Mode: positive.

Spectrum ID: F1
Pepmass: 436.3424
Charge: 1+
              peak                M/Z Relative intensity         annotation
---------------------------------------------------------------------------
                 1           436.3430               1000        precursor
                 2           391.2836                604 C24H39O4+ (loss of C2H7N)
                 3           149.0239                533          C8H5O3+
                 4           279.1581                109        C16H23O4+
                 5           419.3746                107
                 6           167.0348                 58          C8H7O4+
                 7           261.1453                 51
                 8           113.1328                 47           C8H17+
                 9           419.3937                 26
                10           419.3359                 21
                11            57.0722                 17
                12           419.2492                 10
                13           419.3070                 10
                14           100.1121                 10
                15           167.0606                 10
                16            71.0851                 10
                17            57.0826                 10
                18           149.0487                  9
                19           313.3087                  9
                20           271.9700                  8
Annotation: Ion C26H46NO4+, likely [M+NH4]+ of C26H42O4; structure open. Likely class: Benzene and substituted derivatives. (p = 0.94). RT = 3.6 min

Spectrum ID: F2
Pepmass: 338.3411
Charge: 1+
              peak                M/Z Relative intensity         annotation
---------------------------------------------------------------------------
                 1           338.3416               1000        precursor
                 2           321.3155                173 C22H41O+ (loss of NH3)
                 3           303.3044                104 C22H39+ (loss of H2O + NH3)
                 4           135.1165                 28          C10H15+
                 5            69.0719                 27
                 6            97.1013                 26           C7H13+
                 7           149.1326                 25          C11H17+
                 8            83.0860                 23           C6H11+
                 9           121.1011                 22           C9H13+
                10            57.0730                 19
                11            95.0858                 18           C7H11+
                12            55.0570                 18
                13           163.1472                 16          C12H19+
                14           109.1007                 15           C8H13+
                15           123.1162                 14           C9H15+
                16           282.2791                 14
                17            81.0712                 14
                18           111.1177                 13           C8H15+
                19           198.1853                 12        C12H24NO+
                20           114.0908                 12         C6H12NO+
                21            71.0864                 12           C5H11+
                22           111.0813                 12          C7H11O+
Annotation: Lipid FA 22:1 amide (C22H43NO, [M+H]+), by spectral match. Double-bond position and branching are not determined. RT = 4.4 min

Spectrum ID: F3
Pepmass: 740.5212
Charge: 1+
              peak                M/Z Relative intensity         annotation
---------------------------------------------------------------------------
                 1           599.4998               1000        C39H67O4+
                 2           740.5179                300        precursor
                 3           313.2729                182        C19H37O3+
                 4           330.2786                 24
                 5           203.1788                 21
                 6           597.5900                 18
                 7           367.2831                 16
                 8           269.2255                 15
                 9           239.2367                 14
                10           361.2722                 14
                11           738.1567                 13
                12           454.2918                 11
Annotation: [M+H]+ of PE 36:4, C41H74NO8P (rule-based lipid annotation). Sum composition; the individual chains are not resolved. RT = 6.4 min

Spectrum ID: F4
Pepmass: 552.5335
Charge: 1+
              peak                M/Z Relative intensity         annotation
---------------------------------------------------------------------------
                 1           534.5233               1000 C35H68NO2+ (loss of H2O)
                 2           264.2692                804         C18H34N+
                 3           552.5386                156        precursor
                 4           282.2784                134        C18H36NO+
                 5           252.2669                 60
                 6           516.5201                 43
                 7           516.5015                 28
                 8           504.5092                 23
                 9           270.2810                 20
                10           264.1688                 11
Annotation: ceramide; Cer 18:1;O2/17:0; C35H69NO3; [M+H]+. Double-bond positions are not determined. RT = 6.9 min

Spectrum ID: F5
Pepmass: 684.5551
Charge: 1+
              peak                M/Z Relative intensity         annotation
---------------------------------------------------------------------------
                 1           684.5527               1000        precursor
                 2           667.5280                447 C43H71O5+ (loss of NH3)
                 3           337.2730                284        C21H37O3+
                 4           387.2894                243        C25H39O3+
                 5           649.5150                231
                 6           339.2897                105        C21H39O3+
                 7           313.2507                 69
                 8           201.1659                 31
                 9           311.2400                 28
                10           385.2761                 27        C25H37O3+
                11           163.1521                 27
                12           361.2713                 24
                13           363.2901                 19        C23H39O3+
                14           131.0863                 18          C10H11+
                15           311.2616                 17
                16           161.1307                 16
                17           173.1337                 15
                18           263.2350                 14
                19           213.1637                 14
                20           145.1016                 13
                21           338.2746                 13
                22           215.1828                 13
Annotation: Fragments are those of a diacylglycerol. Mass fits DG 40:7, C43H70O5, as [M+NH4]+. Sum composition; the individual chains are not resolved. RT = 7.3 min

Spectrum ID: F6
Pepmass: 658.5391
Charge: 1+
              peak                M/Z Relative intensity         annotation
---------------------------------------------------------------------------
                 1           313.2745               1000        C19H37O3+
                 2           658.5393                558        precursor
                 3           641.5118                183 C41H69O5+ (loss of NH3)
                 4           385.2741                172        C25H37O3+
                 5           623.5038                118 C41H67O4+ (loss of H2O + NH3)
                 6           311.2379                 95         C22H31O+
                 7           293.2268                 59          C22H29+
                 8           257.2481                 23
                 9           227.1799                 18
                10           239.2373                 15
                11           171.1172                 12
                12           269.2268                 11
                13           223.1494                 11
                14           145.1020                 11
                15           213.1635                 11
                16           185.1334                 10
                17           201.1654                 10
Annotation: Fragments are those of a diacylglycerol. Mass fits DG 16:0_22:6, C41H68O5, as [M+NH4]+. Chain lengths come from the fragments; sn-positions and double-bond positions are open. RT = 7.4 min

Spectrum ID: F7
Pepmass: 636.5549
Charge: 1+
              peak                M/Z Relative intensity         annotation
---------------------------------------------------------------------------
                 1           601.5165               1000 C39H69O4+ (loss of H2O + NH3)
                 2           636.5519                421        precursor
                 3           619.5269                215 C39H71O5+ (loss of NH3)
                 4           313.2743                198        C19H37O3+
                 5           363.2885                161        C23H39O3+
                 6           337.2746                111        C21H37O3+
                 7           339.2883                110        C21H39O3+
                 8           289.2519                 43         C20H33O+
                 9           618.5862                 34
                10           341.3050                 31
                11           335.2581                 23
                12           271.2445                 16
                13           135.1167                 11
                14           265.2484                 10
Annotation: Ion C39H74NO5+, likely [M+NH4]+ of C39H70O5; structure open. (p = 0.97). RT = 7.8 min

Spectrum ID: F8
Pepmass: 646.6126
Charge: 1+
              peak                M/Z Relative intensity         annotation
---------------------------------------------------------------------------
                 1           628.5997               1000 C42H78NO2+ (loss of H2O)
                 2           262.2527                371         C18H32N+
                 3           646.6072                236        precursor
                 4           610.5903                104 C42H76NO+ (loss of 2 H2O)
                 5           629.5440                 84
                 6           264.2669                 51
                 7           280.2621                 51        C18H34NO+
                 8           611.5314                 43
                 9           387.2892                 33
                10           250.2553                 32
                11           598.5868                 32
                12           313.2458                 14
                13           312.2413                 12
Annotation: Ion C42H80NO3+, likely [M+H]+ of C42H79NO3; structure open. (p = 0.98). RT = 8.0 min

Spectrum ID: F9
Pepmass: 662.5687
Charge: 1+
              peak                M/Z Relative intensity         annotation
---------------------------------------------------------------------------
                 1           341.3050               1000        C21H41O3+
                 2           662.5684                962        precursor
                 3           627.5298                521
                 4           645.5411                516
                 5           361.2724                201        C23H37O3+
                 6           287.2366                186         C20H31O+
                 7           269.2262                107          C20H29+
                 8           203.1785                 73          C15H23+
                 9           259.2406                 28
                10           199.1498                 16
                11           267.2669                 16
                12           340.2180                 15
                13           201.1638                 15
                14           133.1006                 14
                15           185.1322                 14
                16           285.2817                 13
                17           171.1175                 13
                18           119.0861                 13
                19           189.1666                 13
                20           187.1461                 12
                21           157.1012                 11
                22           145.1004                 11
Annotation: Fragments are those of a diacylglycerol. Mass fits DG 18:0_20:4, C41H72O5, as [M+NH4]+. Double-bond positions are not determined. RT = 8.1 min

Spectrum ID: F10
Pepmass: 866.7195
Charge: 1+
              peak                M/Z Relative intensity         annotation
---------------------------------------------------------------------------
                 1           866.7174               1000        precursor
                 2           521.4542                278        C33H61O4+
                 3           623.5009                164        C41H67O4+
                 4           593.4512                 80
                 5           849.6934                 51 C55H93O6+ (loss of NH3)
                 6           313.2720                 44        C19H37O3+
                 7           311.2350                 27
                 8           621.4863                 17        C41H65O4+
                 9           551.5024                 16        C35H67O4+
                10           577.5156                 16        C37H69O4+
                11           595.4692                 16        C39H63O4+
                12           575.4979                 14
                13           293.2252                 13          C22H29+
                14           599.5007                 12        C39H67O4+
                15           523.4757                 11
                16           545.4542                 11
                17           601.5133                 10
                18           549.4849                  9
                19           593.5170                  9
                20           567.4340                  9
                21           385.2725                  7
                22           863.9430                  7
Annotation: [M+NH4]+ of TG 52:7, C55H92O6 (rule-based lipid annotation). RT = 9.8 min

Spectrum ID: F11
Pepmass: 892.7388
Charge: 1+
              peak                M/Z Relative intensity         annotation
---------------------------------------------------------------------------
                 1           892.7332               1000        precursor
                 2           547.4699                422        C35H63O4+
                 3           623.4993                116
                 4           619.4702                112        C41H63O4+
                 5           875.7089                 89 C57H95O6+ (loss of NH3)
                 6           621.4821                 51
                 7           311.2375                 37         C22H31O+
                 8           549.4848                 29        C35H65O4+
                 9           647.4972                 26
                10           649.5186                 22        C43H69O4+
                11           595.4700                 21        C39H63O4+
                12           293.2250                 19          C22H29+
                13           577.5180                 18        C37H69O4+
                14           313.2729                 16
                15           593.4522                 13
                16           575.4971                 11
                17           889.8788                 11
                18           309.2381                  8
                19           339.2875                  8
                20           857.7083                  8
                21           571.4738                  8
                22           601.5181                  8
Annotation: [M+NH4]+ of TG 54:8, C57H94O6 (rule-based lipid annotation). RT = 9.8 min

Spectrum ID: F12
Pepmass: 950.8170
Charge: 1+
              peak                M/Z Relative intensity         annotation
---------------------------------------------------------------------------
                 1           950.8164               1000        precursor
                 2           605.5474                271        C39H73O4+
                 3           651.5328                 65        C43H71O4+
                 4            88.1131                 56
                 5           649.5125                 44
                 6           933.7929                 43 C61H105O6+ (loss of NH3)
                 7            89.1170                 20
                 8           311.2331                 19
                 9           881.7515                 17
                10           933.7674                 15
                11           882.7285                 13
                12           649.5519                 11        C44H73O3+
                13           603.5195                 10
                14           116.1418                  9
                15           577.5153                  9
                16           293.2266                  9
                17           947.8864                  8
                18           651.5803                  8
                19           603.5480                  8
                20           947.8371                  7
                21           227.1858                  7
                22           623.4971                  7
Annotation: Ion C61H108NO6+, likely [M+NH4]+ of C61H104O6; structure open. Likely class: Glycerolipids. (p = 0.96). RT = 10.6 min

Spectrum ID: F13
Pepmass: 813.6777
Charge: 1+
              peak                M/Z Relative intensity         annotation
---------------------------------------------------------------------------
                 1           813.6808               1000        precursor
                 2           184.0725                203       C5H15NO4P+
                 3           628.5345                 62
                 4           795.6707                 11 C47H92N2O5P+ (loss of H2O)
                 5           197.0803                  9
                 6           627.5353                  8
                 7           796.6337                  7
Annotation: [M+H]+ of SM 42:2;O2, C47H93N2O6P (rule-based lipid annotation). Sum composition; the individual chains are not resolved. RT = 15.1 min

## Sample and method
Study design: Lipidomics of plasma, kidney, sciatic nerve and retina from control (db/m) and diabetic (db/db) mice. The study compares diabetic with control animals within each tissue to look at microvascular complications.
Run type: pooled QC
Title: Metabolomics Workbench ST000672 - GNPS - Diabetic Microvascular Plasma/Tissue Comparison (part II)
